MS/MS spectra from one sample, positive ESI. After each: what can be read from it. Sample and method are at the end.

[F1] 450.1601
(150.076 19) "C5H12NO4+";
(145.065 12) "C10H9O+";
(145.049 13) "C6H9O4+";
(139.039 48) "C7H7O3+";
(133.049 95) "C5H9O4+";
(115.039 100) "C5H7O3+";
(97.029 40) "C5H5O2+";
(87.044 37) "C4H7O2+";
(85.029 26) "C4H5O2+";
(69.034 16) "C4H5O+"
Assignment: Composition C18H28NO12+; not identified further. Estimated probability 1.00. Eluted at 1.9 min.

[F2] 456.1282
(456.128 100) "precursor";
(397.115 19) "C21H19NO7+•";
(318.097 40) "C16H16NO6+ (loss of C7H6O3)";
(286.070 22) "C15H12NO5+ (loss of C8H10O4)";
(268.060 26) "C15H10NO4+ (loss of C8H12O5)";
(259.083 24) "C14H13NO4+•";
(256.060 11) "C14H10NO4+";
(240.065 11) "C14H10NO3+";
(163.039 19) "C9H7O3+";
(139.039 100) "C7H7O3+"
Assignment: Tentative composition C23H22NO9+. Estimated probability 0.66. Eluted at 2.1 min.

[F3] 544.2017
(337.157 16);
(329.101 70);
(317.099 38);
(299.091 40) "C17H15O5+";
(297.075 46) "C17H13O5+";
(193.049 55) "C10H9O4+";
(179.070 22) "C10H11O3+";
(162.067 64) "C10H10O2+•";
(161.059 67) "C10H9O2+";
(137.059 100) "C8H9O2+"
Assignment: C24H34NO13+; most likely C24H30O13 as [M+NH4]+. No structure assigned. Estimated probability 0.96. Eluted at 3.5 min.

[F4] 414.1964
(337.261 11);
(163.060 21) "C6H11O5+";
(145.049 100) "C6H9O4+";
(133.049 71) "C5H9O4+";
(127.039 45) "C6H7O3+";
(115.039 51) "C5H7O3+";
(97.029 46) "C5H5O2+";
(85.029 87) "C4H5O2+";
(73.029 38) "C3H5O2+";
(57.034 11) "C3H5O+"
Assignment: C16H32NO11+; most likely C16H28O11 as [M+NH4]+. No structure assigned. Estimated probability 0.98. Eluted at 3.6 min.
Ranked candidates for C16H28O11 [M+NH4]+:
- 0.13 CC(C)CC(=O)OC1OC(COC2OCC(O)C(O)C2O)C(O)C(O)C1O (in silico)
- 0.06 CCC(C)C(=O)OC1OC(COC2OCC(O)C(O)C2O)C(O)C(O)C1O
- 0.81 other

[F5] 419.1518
(419.152 100) "precursor";
(317.084 70) "C11H18NaO9+ (loss of C5H10O2)";
(257.137 9) "C13H21O5+ (loss of C3H7NaO6)";
(183.101 9) "C10H15O3+";
(165.091 18) "C10H13O2+";
(137.059 18) "C8H9O2+";
(133.065 13) "C9H9O+"
Assignment: C16H28NaO11+; most likely C16H28O11 as [M+Na]+. No structure assigned. Another ion of the same compound would help confirm this. Estimated probability 0.93. Eluted at 3.6 min.

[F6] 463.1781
(463.177 100) "precursor";
(402.441 1);
(349.110 17) "C12H22NaO10+ (loss of C6H10O2)";
(337.217 3);
(337.181 3);
(331.099 17);
(317.119 9) "C12H22NaO8+ (loss of C6H10O4)";
(289.088 2);
(185.041 2) "C6H10NaO5+";
(81.930 1)
Assignment: C18H32NaO12+; most likely C18H32O12 as [M+Na]+. No structure assigned. Estimated probability 0.96. Eluted at 3.7 min.
Ranked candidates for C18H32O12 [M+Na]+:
- 0.12 CC(C)CC(OC1OC(COC2OC(C)C(O)C(O)C2O)C(O)C(O)C1O)C(=O)O (in silico)
- 0.03 CCC(C)C(OC1OC(COC2OC(C)C(O)C(O)C2O)C(O)C(O)C1O)C(=O)O (in silico)
- 0.85 other

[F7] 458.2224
(163.060 6) "C6H11O5+";
(147.065 29) "C6H11O4+";
(145.049 20) "C6H9O4+";
(129.054 72) "C6H9O3+";
(127.039 11) "C6H7O3+";
(111.044 8) "C6H7O2+";
(97.029 5) "C5H5O2+";
(85.029 100) "C4H5O2+";
(83.050 7) "C5H7O+";
(71.050 42) "C4H7O+"
Assignment: C18H36NO12+; most likely C18H32O12 as [M+NH4]+. No structure assigned. Estimated probability 0.99. Eluted at 3.7 min.

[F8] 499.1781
(499.176 100) "precursor";
(367.135 3);
(347.094 14) "C12H20NaO10+ (loss of C9H12O2)";
(335.135 2);
(335.094 51) "C11H20NaO10+ (loss of C10H12O2)";
(317.083 2) "C11H18NaO9+ (loss of C10H14O3)";
(163.038 5) "C9H7O3+"
Assignment: C21H32NaO12+; most likely C21H32O12 as [M+Na]+. No structure assigned. Estimated probability 0.95. Eluted at 3.7 min.

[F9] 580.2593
(293.122 13);
(275.112 13) "C12H19O7+";
(239.091 18) "C12H15O5+";
(164.091 14) "C6H14NO4+";
(147.065 34) "C6H11O4+";
(129.054 83) "C6H9O3+";
(127.039 11) "C6H7O3+";
(111.044 17) "C6H7O2+";
(85.029 100) "C4H5O2+";
(71.050 50) "C4H7O+"
Assignment: C25H42NO14+; most likely C25H38O14 as [M+NH4]+. No structure assigned. Likely class: Organooxygen compounds. Estimated probability 1.00. Eluted at 3.9 min.

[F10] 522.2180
(181.086 100) "C10H13O3+";
(165.091 22) "C10H13O2+";
(163.075 26) "C10H11O2+"
Assignment: C22H36NO13+; most likely C22H32O13 as [M+NH4]+. No structure assigned. Estimated probability 0.99. Eluted at 3.9 min.

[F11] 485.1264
(485.126 74) "precursor";
(453.099 100) "C18H22NaO12+ (loss of CH4O)";
(317.083 44) "C11H18NaO9+ (loss of C8H8O4)"
Assignment: C19H26NaO13+; most likely C19H26O13 as [M+Na]+. No structure assigned. Estimated probability 0.96. Eluted at 4.0 min.

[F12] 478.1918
(153.054 14) "C8H9O3+";
(147.065 33) "C6H11O4+";
(145.050 4) "C6H9O4+";
(129.054 73) "C6H9O3+";
(111.045 5) "C6H7O2+";
(85.029 100) "C4H5O2+";
(83.050 5) "C5H7O+";
(75.045 5) "C3H7O2+";
(71.050 51) "C4H7O+";
(57.034 5)
Assignment: C20H28O12, [M+NH4]+, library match (level 2). SMILES OC1C(O)C(C)OC(OC2C(Oc3ccccc3C(=O)OC)OC(CO)C(O)C2O)C1O Stereochemistry is not determined. Eluted at 4.1 min.

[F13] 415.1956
(253.143 100) "C14H21O4+ (loss of C6H10O5)";
(235.132 21) "C14H19O3+ (loss of C6H12O6)";
(217.122 7) "C14H17O2+ (loss of C6H14O7)";
(207.138 8) "C13H19O2+";
(163.075 15) "C10H11O2+";
(85.029 5) "C4H5O2+"
Assignment: C20H31O9+; most likely C20H30O9 as [M+H]+. No structure assigned. Estimated probability 0.93. Eluted at 4.1 min.
Ranked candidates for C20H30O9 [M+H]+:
- 0.24 C=CCC12CC(O)C(=O)C=C1OC(C(C)(C)OC1OC(CO)C(O)C(O)C1O)C2
- 0.76 other

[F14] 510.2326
(317.138 100) "C18H21O5+ (loss of C7H15NO5)";
(299.127 26) "C18H19O4+";
(273.111 9) "C16H17O4+";
(175.075 9) "C11H11O2+";
(163.075 9) "C10H11O2+";
(151.075 19) "C9H11O2+";
(137.059 20) "C8H9O2+";
(129.054 17) "C6H9O3+";
(85.029 23) "C4H5O2+";
(71.050 14) "C4H7O+"
Assignment: [M+NH4]+ of C25H32O10. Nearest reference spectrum Massonianoside B, COc1cc(C2Oc3c(O)cc(CCCO)cc3C2CO)ccc1OC1OC(C)C(O)C(O)C1O; the fit is partial, so an isomer is as likely. Eluted at 4.2 min.

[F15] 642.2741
(317.138 100) "C18H21O5+";
(299.127 30) "C18H19O4+";
(207.101 18) "C12H15O3+";
(189.091 20) "C12H13O2+";
(163.075 66) "C10H11O2+";
(151.075 17) "C9H11O2+";
(137.059 39) "C8H9O2+";
(129.055 14) "C6H9O3+";
(85.029 27) "C4H5O2+";
(71.050 15) "C4H7O+"
Assignment: C30H44NO14+; most likely C30H40O14 as [M+NH4]+. No structure assigned. Estimated probability 1.00. Eluted at 4.3 min.

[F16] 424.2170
(245.138 4) "C12H21O5+ (loss of C6H13NO5)";
(227.127 100) "C12H19O4+ (loss of C6H15NO6)";
(209.117 14) "C12H17O3+";
(191.106 8) "C12H15O2+";
(185.117 5) "C10H17O3+";
(181.122 15) "C11H17O2+";
(169.086 42) "C9H13O3+";
(163.112 9) "C11H15O+"
Assignment: Composition C18H34NO10+; not identified further. Estimated probability 1.00. Eluted at 4.4 min.

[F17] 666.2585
(307.101 19);
(271.080 16) "C12H15O7+";
(181.086 53) "C10H13O3+";
(165.091 50) "C10H13O2+";
(163.075 85) "C10H11O2+";
(163.060 73) "C6H11O5+";
(145.049 100) "C6H9O4+";
(127.039 93) "C6H7O3+";
(103.039 48) "C4H7O3+";
(85.029 45) "C4H5O2+"
Assignment: C28H44NO17+; most likely C28H40O17 as [M+NH4]+. No structure assigned. Likely class: Saccharolipids. Estimated probability 0.97. Eluted at 4.4 min.

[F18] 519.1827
(519.183 79) "precursor";
(443.167 5) "C22H28NaO8+ (loss of C2H4O3)";
(431.167 12) "C21H28NaO8+ (loss of C3H4O3)";
(430.159 21) "C21H27NaO8+•";
(217.083 5) "C11H14NaO3+";
(205.047 100) "C9H10NaO4+"
Assignment: C24H32NaO11+; most likely C24H32O11 as [M+Na]+. No structure assigned. Estimated probability 0.98. Eluted at 4.4 min.

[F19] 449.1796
(449.176 10) "precursor";
(360.156 26) "C20H24O6+•";
(359.148 100) "C20H23O6+ (loss of C3H6O3)";
(341.139 8) "C20H21O5+ (loss of C3H8O4)";
(303.049 9) "C15H11O7+ (loss of C8H18O2)";
(189.091 16) "C12H13O2+";
(181.085 10) "C10H13O3+";
(179.070 9) "C10H11O3+";
(175.075 9) "C11H11O2+";
(163.075 24) "C10H11O2+"
Assignment: C23H29O9+; most likely C23H28O9 as [M+H]+. No structure assigned. Estimated probability 0.87. Eluted at 4.4 min.

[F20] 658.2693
(449.179 56) "C23H29O9+";
(403.174 55) "C22H27O7+";
(385.164 32) "C22H25O6+";
(360.156 22) "C20H24O6+•";
(359.148 100) "C20H23O6+";
(341.137 32);
(193.086 11) "C11H13O3+";
(189.091 9) "C12H13O2+";
(175.076 9) "C11H11O2+";
(163.075 20) "C10H11O2+"
Assignment: C30H44NO15+; most likely C30H40O15 as [M+NH4]+. No structure assigned. Estimated probability 0.96. Eluted at 4.5 min.

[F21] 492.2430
(259.132 5) "C16H19O3+";
(164.091 10) "C6H14NO4+";
(149.096 100) "C10H13O+";
(147.065 26) "C6H11O4+";
(129.054 63) "C6H9O3+";
(121.065 6);
(111.044 7) "C6H7O2+";
(85.029 86) "C4H5O2+";
(83.050 7) "C5H7O+";
(71.050 38) "C4H7O+"
Assignment: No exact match. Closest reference: 2-Phenylethyl D-rutinoside, CC1OC(OCC2OC(OCCc3ccccc3)C(O)C(O)C2O)C(O)C(O)C1O ([M+NH4]+ 448.2177), shifted by +44.0262 (+C2H4O). 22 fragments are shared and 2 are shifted. Ion C22H38NO11+, neutral C22H34O11. The formula is firmer than the structure. Eluted at 4.5 min.

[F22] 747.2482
(301.106 36) "C17H17O5+";
(289.070 100) "C15H13O6+";
(271.059 41) "C15H11O5+";
(163.039 42) "C9H7O3+";
(151.039 31) "C8H7O3+";
(139.039 84) "C7H7O3+";
(137.059 74) "C8H9O2+";
(135.044 65) "C8H7O2+";
(127.039 23) "C6H7O3+";
(123.044 35) "C7H7O2+"
Assignment: C36H43O17+; most likely C36H42O17 as [M+H]+. No structure assigned. Estimated probability 0.78. Eluted at 4.5 min.

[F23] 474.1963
(163.060 32) "C6H11O5+";
(151.075 39) "C9H11O2+";
(145.049 68) "C6H9O4+";
(129.054 53) "C6H9O3+";
(127.039 97) "C6H7O3+";
(109.028 31) "C6H5O2+";
(103.039 45) "C4H7O3+";
(97.029 19) "C5H5O2+";
(85.029 100) "C4H5O2+";
(71.050 30) "C4H7O+"
Assignment: C21H32NO11+; most likely C21H28O11 as [M+NH4]+. No structure assigned. Estimated probability 0.99. Eluted at 4.6 min.

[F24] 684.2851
(409.164 47);
(317.138 100) "C18H21O5+";
(299.127 36) "C18H19O4+";
(189.076 60) "C8H13O5+";
(163.075 65) "C10H11O2+";
(151.075 28) "C9H11O2+";
(137.059 59) "C8H9O2+";
(129.054 77) "C6H9O3+";
(111.044 26) "C6H7O2+";
(69.034 35) "C4H5O+"
Assignment: C32H46NO15+; most likely C32H42O15 as [M+NH4]+. No structure assigned. Estimated probability 0.99. Eluted at 4.7 min.

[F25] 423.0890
(423.089 100) "precursor";
(379.099 72) "C16H20NaO9+ (loss of CO2)";
(337.088 13) "C14H18NaO8+ (loss of C3H2O3)";
(271.042 11) "C9H12NaO8+ (loss of C8H8O3)";
(227.052 8) "C8H12NaO6+ (loss of C9H8O5)";
(175.036 8) "C8H8NaO3+"
Assignment: C17H20NaO11+; most likely C17H20O11 as [M+Na]+. No structure assigned. Estimated probability 0.99. Eluted at 4.7 min.
Ranked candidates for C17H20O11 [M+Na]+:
- 0.21 COC(=O)c1ccccc1OC1OC(COC(=O)CC(=O)O)C(O)C(O)C1O (in silico)
- 0.79 other

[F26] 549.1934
(549.193 95) "precursor";
(473.176 8);
(461.177 16) "C22H30NaO9+ (loss of C3H4O3)";
(460.170 21) "C22H29NaO9+•";
(429.151 5) "C21H26NaO8+ (loss of C4H8O4)";
(307.078 6) "C13H16NaO7+";
(247.093 17) "C12H16NaO4+";
(234.086 14) "C11H15NaO4+•";
(233.078 6) "C11H14NaO4+";
(205.047 100) "C9H10NaO4+"
Assignment: C25H34NaO12+; most likely C25H34O12 as [M+Na]+. No structure assigned. Estimated probability 0.99. Eluted at 4.8 min.
Ranked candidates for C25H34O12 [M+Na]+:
- 0.17 COc1cc(C(O)C(CO)Oc2c(OC)cc(CCCO)cc2OC)cc(OC)c1OC(CO)C(=O)O (in silico)
- 0.83 other

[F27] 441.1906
(423.181 28) "C25H27O6+ (loss of H2O)";
(367.155 14);
(241.087 15) "C15H13O3+";
(233.117 13) "C14H17O3+";
(219.102 14) "C13H15O3+";
(217.086 16) "C13H13O3+";
(195.102 19) "C11H15O3+";
(189.091 13) "C12H13O2+";
(175.076 14) "C11H11O2+";
(137.059 100) "C8H9O2+"
Assignment: Composition C25H29O7+; not identified further. Estimated probability 0.93. Eluted at 4.8 min.

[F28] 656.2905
(343.153 13) "C20H23O5+";
(331.153 67) "C19H23O5+";
(313.143 28) "C19H21O4+";
(287.127 33) "C17H19O4+";
(221.117 33) "C13H17O3+";
(177.091 100) "C11H13O2+";
(163.075 61) "C10H11O2+";
(151.075 24) "C9H11O2+";
(137.059 26) "C8H9O2+";
(85.029 20) "C4H5O2+"
Assignment: C31H46NO14+; most likely C31H42O14 as [M+NH4]+. No structure assigned. Estimated probability 0.99. Eluted at 4.9 min.

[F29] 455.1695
(437.158 11) "C25H25O7+ (loss of H2O)";
(329.102 11) "C18H17O6+ (loss of C7H10O2)";
(285.111 52) "C17H17O4+ (loss of C8H10O4)";
(207.065 8) "C11H11O4+";
(177.054 100) "C10H9O3+";
(165.091 9) "C10H13O2+";
(165.054 19) "C9H9O3+";
(147.044 8) "C9H7O2+";
(123.044 17) "C7H7O2+";
(107.049 7) "C7H7O+"
Assignment: Composition C25H27O8+; not identified further. Estimated probability 0.95. Eluted at 4.9 min.

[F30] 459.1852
(261.111 8) "C15H17O4+ (loss of C6H14O7)";
(231.101 19) "C14H15O3+";
(207.101 17) "C12H15O3+";
(189.091 17) "C12H13O2+";
(177.091 16) "C11H13O2+";
(165.091 100) "C10H13O2+";
(137.060 50) "C8H9O2+";
(133.049 7) "C5H9O4+";
(85.029 9) "C4H5O2+";
(73.029 8) "C3H5O2+"
Assignment: C21H31O11+; most likely C21H30O11 as [M+H]+. No structure assigned. Estimated probability 0.81. Eluted at 4.9 min.

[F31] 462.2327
(150.076 4) "C5H12NO4+";
(145.049 17) "C6H9O4+";
(133.101 100) "C10H13+";
(133.049 15) "C5H9O4+";
(127.039 10) "C6H7O3+";
(115.039 9) "C5H7O3+";
(105.070 14) "C8H9+";
(97.029 12) "C5H5O2+";
(85.029 22) "C4H5O2+";
(73.029 8) "C3H5O2+"
Assignment: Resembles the [M+NH4]+ spectrum of 2-(4-Methoxyphenyl)ethyl 6-O-alpha-L-arabinopyranosyl-beta-D-glucopyranoside (COc1ccc(CCOC2OC(COC3OCC(O)C(O)C3O)C(O)C(O)C2O)cc1, m/z 464.2126); the precursor differs by +CH2 -O. (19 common, 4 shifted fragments) Likely C21H32O10, observed as [M+NH4]+. The formula is firmer than the structure. Eluted at 4.9 min.

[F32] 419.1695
(330.146 45) "C19H22O5+•";
(329.138 55) "C19H21O5+ (loss of C3H6O3)";
(311.127 100) "C19H19O4+ (loss of C3H8O4)";
(297.111 38);
(279.101 35);
(189.091 70) "C12H13O2+";
(175.075 80) "C11H11O2+";
(161.059 58) "C10H9O2+";
(151.075 43) "C9H11O2+";
(137.060 51) "C8H9O2+"
Assignment: C22H27O8+; most likely C22H26O8 as [M+H]+. No structure assigned. Estimated probability 0.96. Eluted at 4.9 min.

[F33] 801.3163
(327.158 10);
(287.127 7);
(221.117 20) "C13H17O3+";
(203.106 6) "C13H15O2+";
(181.086 100) "C10H13O3+";
(165.091 6) "C10H13O2+";
(163.075 57) "C10H11O2+";
(151.075 6) "C9H11O2+";
(145.049 4) "C6H9O4+";
(137.059 46) "C8H9O2+"
Assignment: Composition C37H53O19+; not identified further. Estimated probability 0.96. Eluted at 4.9 min.

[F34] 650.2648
(307.102 16) "C12H19O9+";
(271.080 16) "C12H15O7+";
(187.060 19) "C8H11O5+";
(165.091 22) "C10H13O2+";
(163.060 52) "C6H11O5+";
(145.049 72) "C6H9O4+";
(127.039 100) "C6H7O3+";
(109.028 18) "C6H5O2+";
(103.039 38) "C4H7O3+";
(85.029 34) "C4H5O2+"
Assignment: C28H44NO16+; most likely C28H40O16 as [M+NH4]+. No structure assigned. Likely class: Saccharolipids. Estimated probability 0.98. Eluted at 5.0 min.

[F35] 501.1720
(501.172 100) "precursor";
(425.156 15) "C22H26NaO7+ (loss of C2H4O3)";
(413.156 22) "C21H26NaO7+ (loss of C3H4O3)";
(412.148 97) "C21H25NaO7+•";
(397.124 5);
(394.138 8);
(382.136 4)
Assignment: C24H30NaO10+; most likely C24H30O10 as [M+Na]+. No structure assigned. Estimated probability 0.98. Eluted at 5.1 min.
Ranked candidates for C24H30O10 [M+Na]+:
- 0.17 COc1cc(C2Oc3c(OC)cc(CCCO)cc3C2CO)cc(OC)c1OC(CO)C(=O)O (in silico)
- 0.83 other

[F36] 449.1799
(360.156 26) "C20H24O6+•";
(359.148 100) "C20H23O6+ (loss of C3H6O3)";
(341.137 8) "C20H21O5+ (loss of C3H8O4)";
(327.122 5) "C19H19O5+ (loss of C4H10O4)";
(309.111 6);
(295.096 10);
(193.085 5) "C11H13O3+";
(189.091 7) "C12H13O2+";
(181.085 4) "C10H13O3+";
(167.070 6) "C9H11O3+"
Assignment: C23H29O9+; most likely C23H28O9 as [M+H]+. No structure assigned. Estimated probability 0.91. Eluted at 5.1 min.

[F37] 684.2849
(359.148 100) "C20H23O6+";
(299.127 40) "C18H19O4+";
(271.096 12) "C16H15O4+";
(249.111 30) "C14H17O4+";
(189.091 21) "C12H13O2+";
(175.075 15) "C11H11O2+";
(163.075 25) "C10H11O2+";
(137.059 15) "C8H9O2+";
(85.029 22) "C4H5O2+";
(71.050 12) "C4H7O+"
Assignment: C32H46NO15+; most likely C32H42O15 as [M+NH4]+. No structure assigned. Estimated probability 0.99. Eluted at 5.1 min.

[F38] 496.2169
(449.180 16) "C23H29O9+ (loss of CH5NO)";
(403.174 34) "C22H27O7+ (loss of C2H7NO3)";
(385.164 30) "C22H25O6+ (loss of C2H9NO4)";
(360.156 20) "C20H24O6+•";
(359.148 100) "C20H23O6+ (loss of C4H11NO4)";
(341.138 31);
(207.101 11) "C12H15O3+";
(193.086 10) "C11H13O3+";
(189.090 13) "C12H13O2+";
(167.070 16) "C9H11O3+"
Assignment: C24H34NO10+; most likely C24H30O10 as [M+NH4]+. No structure assigned. Estimated probability 0.99. Eluted at 5.1 min.

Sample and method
Species: Illicium verum
Acquired on: Orbitrap Fusion
Setting: botanical garden, adult live plants
Material: stem
Project: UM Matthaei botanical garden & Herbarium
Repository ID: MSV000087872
